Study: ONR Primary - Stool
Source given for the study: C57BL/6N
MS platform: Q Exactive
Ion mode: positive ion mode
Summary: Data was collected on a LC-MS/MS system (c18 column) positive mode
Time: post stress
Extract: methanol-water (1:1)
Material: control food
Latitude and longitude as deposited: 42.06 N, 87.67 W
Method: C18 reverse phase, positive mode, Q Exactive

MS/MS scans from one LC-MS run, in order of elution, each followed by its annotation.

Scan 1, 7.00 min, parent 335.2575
55.0547 : 0.076 C4H7+ / 57.0340 : 0.167 C3H5O+ / 67.0546 : 0.381 C5H7+ / 69.0701 : 0.066 C5H9+ / 79.0543 : 0.170 C6H7+ / 81.0700 : 0.660 C6H9+ / 83.0855 : 0.065 C6H11+ / 91.0543 : 0.071 C7H7+ / 93.0697 : 0.320 C7H9+ / 95.0854 : 0.683 C7H11+ / 97.1011 : 0.039 C7H13+ / 105.0698 : 0.062 C8H9+ / 107.0855 : 0.224 C8H11+ / 109.1010 : 0.346 C8H13+ / 111.0809 : 0.053 C7H11O+ / 119.0854 : 0.050 C9H11+ / 121.1013 : 0.344 C9H13+ / 123.1171 : 0.215 C9H15+ / 131.0854 : 0.112 C10H11+ / 133.1007 : 0.133 C10H13+ / 135.1165 : 0.226 C10H15+ / 145.1005 : 0.058 C11H13+ / 147.1167 : 0.078 C11H15+ / 149.0962 : 0.040 C10H13O+ / 149.1324 : 0.169 C11H17+ / 159.1167 : 0.191 C12H15+ / 161.1324 : 0.136 C12H17+ / 163.1479 : 0.129 C12H19+ / 173.1322 : 0.064 C13H17+ / 175.1482 : 0.045 C13H19+ / 187.1470 : 0.046 / 243.2105 : 0.154 C18H27+ (C3H8O3 lost) / 261.2208 : 0.234 C18H29O+ (C3H6O2 lost) / 317.2108 : 0.047 / 317.2472 : 0.048 C21H33O2+ (H2O lost) / 335.2578 : 1.000 C21H35O3+ (precursor)
Annotation: Composition C21H35O3+; not identified further. Confidence 1.00.

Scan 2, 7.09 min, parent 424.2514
60.9106 : 0.025 / 67.0545 : 0.039 C5H7+ / 69.0701 : 0.053 C5H9+ / 81.0699 : 0.031 C6H9+ / 83.0859 : 0.047 C6H11+ / 87.0264 : 0.032 C4H7S+ / 93.0692 : 0.034 C7H9+ / 94.0646 : 0.028 C6H8N+ / 95.0854 : 0.159 C7H11+ / 105.0699 : 0.029 C8H9+ / 107.0856 : 0.109 C8H11+ / 109.1013 : 0.063 C8H13+ / 121.1010 : 0.054 C9H13+ / 123.1177 : 0.026 C9H15+ / 133.0314 : 0.183 C5H9O2S+ / 133.1014 : 0.060 C10H13+ / 135.1170 : 0.039 C10H15+ / 145.1006 : 0.043 C11H13+ / 151.0751 : 0.046 C9H11O2+ / 159.1165 : 0.045 C12H15+ / 161.1322 : 0.036 C12H17+ / 164.8928 : 0.026 / 189.1630 : 0.033 C14H21+ / 203.1801 : 0.045 C15H23+ / 226.0900 : 0.043 C11H16NO2S+ / 234.1493 : 0.031 C14H20NO2+ / 239.7526 : 0.026 / 280.1538 : 0.038 C15H22NO4+ / 292.2271 : 0.057 C18H30NO2+ / 293.8736 : 0.028 / 304.2309 : 0.028 C16H34NO2S+ / 330.2412 : 0.193 C21H32NO2+ (C2H6O2S lost) / 400.9574 : 0.030 / 424.2511 : 1.000 C23H38NO4S+ (precursor)
Annotation: Best ion formula, uncertain: C23H38NO4S+. Confidence 0.80.

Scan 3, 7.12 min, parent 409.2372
69.0701 : 0.079 C5H9+ / 81.0700 : 0.204 C6H9+ / 133.0284 : 0.136 C8H5O2+ / 147.0440 : 0.277 C9H7O2+ / 207.0800 : 0.110 C15H11O+ / 208.0881 : 0.260 C15H12O+• / 209.0956 : 0.143 C15H13O+ / 211.0753 : 0.090 C14H11O2+ / 221.0961 : 0.773 C16H13O+ / 223.0752 : 0.150 C15H11O2+ / 233.0959 : 0.202 C17H13O+ / 235.1120 : 0.087 C17H15O+ / 237.0914 : 0.125 C16H13O2+ / 250.1348 : 0.244 C18H18O+• / 263.1418 : 0.206 C19H19O+ / 265.1581 : 0.784 C19H21O+ / 275.1427 : 0.323 C20H19O+ / 276.1484 : 0.087 / 277.1574 : 0.110 C20H21O+ / 279.1375 : 0.220 C19H19O2+ / 280.1433 : 0.081 / 289.1561 : 0.105 / 291.1367 : 0.119 C20H19O2+ / 291.1737 : 0.110 C21H23O+ / 299.1430 : 0.126 / 303.1376 : 0.095 / 317.1535 : 0.113 / 319.1688 : 0.674 C22H23O2+ (C4H10O2 lost) / 320.1717 : 0.091 / 335.1635 : 0.087 C22H23O3+ (C4H10O lost) / 345.2216 : 0.143 C25H29O+ (CH2O2 + H2O lost) / 355.2052 : 0.206 C26H27O+ (3 H2O lost) / 373.2162 : 1.000 C26H29O2+ (2 H2O lost) / 374.2200 : 0.117 / 391.2264 : 0.673 C26H31O3+ (H2O lost) / 392.2274 : 0.099
Annotation: Best ion formula, uncertain: C26H33O4+. Confidence 0.74.

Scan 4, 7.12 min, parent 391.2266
69.0702 : 0.025 / 81.0698 : 0.065 C6H9+ / 95.0854 : 0.031 / 131.0488 : 0.052 C9H7O+ / 147.0441 : 0.125 C9H7O2+ / 219.0799 : 0.031 / 221.0961 : 0.103 C16H13O+ / 223.0754 : 0.027 / 233.0958 : 0.180 C17H13O+ / 235.1115 : 0.096 C17H15O+ / 237.0917 : 0.047 C16H13O2+ / 260.1195 : 0.023 / 263.1420 : 0.101 C19H19O+ / 264.1484 : 0.056 / 265.1581 : 0.057 C19H21O+ / 275.1432 : 0.222 C20H19O+ / 277.1584 : 0.124 C20H21O+ / 279.1380 : 0.062 C19H19O2+ / 287.1430 : 0.024 / 288.1497 : 0.166 C21H20O+• / 289.1573 : 0.145 C21H21O+ / 291.1375 : 0.093 C20H19O2+ / 299.1421 : 0.058 / 303.1372 : 0.075 C21H19O2+ (C5H12O lost) / 304.1432 : 0.047 / 316.1467 : 0.029 / 317.1522 : 0.081 C22H21O2+ (C4H10O lost) / 319.1693 : 0.050 C22H23O2+ (C4H8O lost) / 327.2119 : 0.026 / 330.1950 : 0.025 / 345.2217 : 0.146 C25H29O+ (CH2O2 lost) / 355.2055 : 0.132 C26H27O+ (2 H2O lost) / 358.1913 : 0.091 / 373.2161 : 1.000 C26H29O2+ (H2O lost) / 374.2190 : 0.085 / 391.2263 : 0.440 C26H31O3+ (precursor)
Annotation: Best ion formula, uncertain: C26H31O3+. Confidence 0.73.

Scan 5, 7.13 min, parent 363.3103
55.0548 : 0.041 C4H7+ / 57.0339 : 0.057 C3H5O+ / 57.0704 : 0.542 C4H9+ / 59.0495 : 0.657 C3H7O+ / 69.0701 : 0.145 C5H9+ / 71.0858 : 1.000 C5H11+ / 83.0853 : 0.043 C6H11+ / 93.0696 : 0.043 C7H9+ / 95.0853 : 0.038 / 113.1321 : 0.049 C8H17+ / 117.0908 : 0.141 C6H13O2+ / 151.0601 : 0.039 / 158.1050 : 0.036 / 182.1197 : 0.037 / 226.0205 : 0.040 / 249.1850 : 0.038 / 345.2053 : 0.068
Annotation: Ion C20H43O5+, likely [M+H]+ of C20H42O5; structure open. Class: Organooxygen compounds. Confidence 0.94.
Possible structures for C20H42O5 [M+H]+ (probability): CCCCC(CC)COCC(C)OCC(C)OCC(C)OCC(C)O (0.16) | CCCCCCCCOCC(C)OCC(C)OCC(C)OCC(C)O (0.14) | 3,6,9,12-Tetraoxatetracosan-1-ol, CCCCCCCCCCCCOCCOCCOCCOCCO (0.07) | 2-[2-[2-(2-octoxypropoxy)propoxy]propoxy]propan-1-ol, CCCCCCCCOC(C)COC(C)COC(C)COC(C)CO (0.04) | CCCCC(CC)COC(C)COC(C)COC(C)COC(C)CO (0.03) | other (0.56)

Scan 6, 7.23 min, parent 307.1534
55.0546 : 0.138 C4H7+ / 57.0703 : 0.476 C4H9+ / 67.0545 : 0.365 C5H7+ / 69.0702 : 0.196 C5H9+ / 79.0545 : 0.122 C6H7+ / 81.0699 : 0.880 C6H9+ / 83.0856 : 0.316 C6H11+ / 85.0649 : 0.438 C5H9O+ / 91.0539 : 0.120 C7H7+ / 93.0699 : 0.199 C7H9+ / 95.0854 : 0.894 C7H11+ / 97.0645 : 0.214 C6H9O+ / 97.1010 : 0.215 C7H13+ / 99.0803 : 0.078 C6H11O+ / 105.0702 : 0.121 C8H9+ / 107.0854 : 0.374 C8H11+ / 109.1011 : 0.483 C8H13+ / 119.0853 : 0.087 C9H11+ / 121.1009 : 0.096 C9H13+ / 123.1165 : 0.133 C9H15+ / 133.1010 : 0.107 C10H13+ / 135.1168 : 0.124 C10H15+ / 141.1276 : 0.251 C9H17O+ / 145.1005 : 0.132 C11H13+ / 147.1168 : 0.091 C11H15+ / 149.0961 : 0.119 C10H13O+ / 151.1115 : 0.098 C10H15O+ / 151.1480 : 0.081 C11H19+ / 159.1165 : 0.133 C12H15+ / 167.0338 : 0.993 C8H7O4+ / 192.1383 : 0.093 / 217.0851 : 0.114 C13H13O3+ (C4H10O2 lost) / 223.0965 : 1.000 C12H15O4+ (C5H8O lost) / 235.0971 : 0.430 C13H15O4+ (C4H8O lost) / 275.1989 : 0.491 / 307.1543 : 0.553 C17H23O5+ (precursor)
Annotation: Composition C17H23O5+; not identified further. Confidence 0.98.

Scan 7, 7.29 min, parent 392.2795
57.0702 : 0.018 C4H9+ / 67.0544 : 0.020 C5H7+ / 71.0856 : 0.021 C5H11+ / 80.9480 : 0.023 / 81.0699 : 0.042 C6H9+ / 95.0855 : 0.037 C7H11+ / 109.1010 : 0.017 C8H13+ / 113.0596 : 0.020 C6H9O2+ / 131.1130 : 0.020 / 150.1279 : 0.035 C10H16N+ / 155.0097 : 0.028 / 180.1016 : 0.021 C10H14NO2+ / 194.1169 : 0.029 C11H16NO2+ / 204.1766 : 0.020 / 250.1794 : 0.197 C15H24NO2+ / 252.9800 : 0.019 / 282.1772 : 0.021 / 346.2725 : 0.180 C22H36NO2+ (CH2O2 lost) / 374.2681 : 0.036 C23H36NO3+ (H2O lost) / 376.3374 : 0.021 / 392.2790 : 1.000 C23H38NO4+ (precursor)
Annotation: Composition C23H38NO4+; not identified further. Confidence 0.98.

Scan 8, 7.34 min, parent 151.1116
56.0499 : 0.139 / 57.0702 : 0.129 C4H9+ (C6H6O lost) / 67.0546 : 0.536 C5H7+ (C5H8O lost) / 69.0450 : 0.034 / 69.0701 : 0.034 C5H9+ (C5H6O lost) / 79.0543 : 0.095 C6H7+ (C4H8O lost) / 81.0336 : 0.274 C5H5O+ (C5H10 lost) / 81.0700 : 0.615 C6H9+ (C4H6O lost) / 83.0603 : 0.039 / 87.0041 : 0.098 / 88.0042 : 0.099 / 91.0541 : 0.122 C7H7+ (C3H8O lost) / 93.0698 : 0.045 C7H9+ (C3H6O lost) / 95.0491 : 0.307 C6H7O+ (C4H8 lost) / 95.0854 : 0.769 C7H11+ (C3H4O lost) / 104.0526 : 0.100 / 105.0697 : 0.107 C8H9+ (C2H6O lost) / 107.0853 : 0.044 C8H11+ (C2H4O lost) / 108.0443 : 0.054 / 109.0648 : 0.040 C7H9O+ (C3H6 lost) / 109.0759 : 0.227 / 109.1010 : 0.147 C8H13+ (C2H2O lost) / 110.0600 : 0.042 / 110.0710 : 0.148 / 110.0844 : 0.072 / 111.0664 : 0.049 / 123.0804 : 0.040 C8H11O+ (C2H4 lost) / 123.0914 : 0.047 / 124.0865 : 0.092 / 128.0193 : 0.044 / 133.0315 : 0.032 / 133.0758 : 0.047 / 133.1007 : 0.126 C10H13+ (H2O lost) / 134.0599 : 0.184 / 134.0709 : 0.159 / 151.1115 : 1.000 C10H15O+ (precursor)
Annotation: Composition C10H15O+; not identified further. Confidence 1.00.
